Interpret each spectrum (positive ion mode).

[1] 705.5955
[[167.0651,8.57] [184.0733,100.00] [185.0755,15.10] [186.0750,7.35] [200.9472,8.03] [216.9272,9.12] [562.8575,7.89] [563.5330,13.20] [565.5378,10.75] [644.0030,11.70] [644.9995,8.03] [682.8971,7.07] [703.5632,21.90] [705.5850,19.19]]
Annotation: sphingomyelin; SM 34:0;O2; C39H81N2O6P; [M+H]+. Retention 704 s.

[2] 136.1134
[[83.8867,11.71] [106.0650,21.63] [C7H8N+ (C2H6 lost)] [116.9319,10.52] [119.9642,8.33] [120.0820,33.94] [C8H10N+ (CH4 lost)] [121.0867,78.96] [134.0977,13.70] [136.1112,100.00] [C9H14N+ (precursor)]]
Annotation: The ion is C9H14N+. Class: Pyridines and derivatives. Estimated probability 1.00. Retention 649 s.

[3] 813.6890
[[184.0728,100.00] [C5H15NO4P+] [185.0786,23.11] [186.1104,7.14] [C9H16NO3+] [256.8784,8.28] [296.9235,7.70] [354.9159,7.42] [397.9395,8.70] [486.2867,11.41] [493.9839,8.42] [521.0388,9.13] [570.8657,7.14] [583.8726,8.13] [750.5056,7.70] [813.6810,29.25] [C47H94N2O6P+ (precursor)]]
Annotation: SM 42:2;O2, C47H93N2O6P, [M+H]+; sphingomyelin by its class-specific fragments. Retention 693 s.

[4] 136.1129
[[106.0600,6.67] [121.0867,20.15] [122.0967,7.12] [C8H12N+ (CH2 lost)] [122.8808,6.97] [134.1016,11.36] [136.1111,100.00] [C9H14N+ (precursor)]]
Annotation: The ion is C9H14N+. Estimated probability 1.00. Retention 616 s.

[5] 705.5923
[[184.0721,100.00] [C5H15NO4P+] [185.0784,12.27] [221.9390,14.95] [248.2443,15.84] [296.8617,13.61] [304.9675,12.72] [331.9203,12.05] [563.5413,14.73] [564.5496,29.69] [618.0643,12.27] [644.0018,34.16] [673.7903,12.72] [682.1227,14.28] [703.5634,21.42]]
Annotation: [M+H]+ of SM 34:0;O2, C39H81N2O6P (rule-based lipid annotation). Retention 673 s.

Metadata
Sample origin: Fusobacterium nucleatum
Instrument: maXis
This injection: material: biofilm extract
Project: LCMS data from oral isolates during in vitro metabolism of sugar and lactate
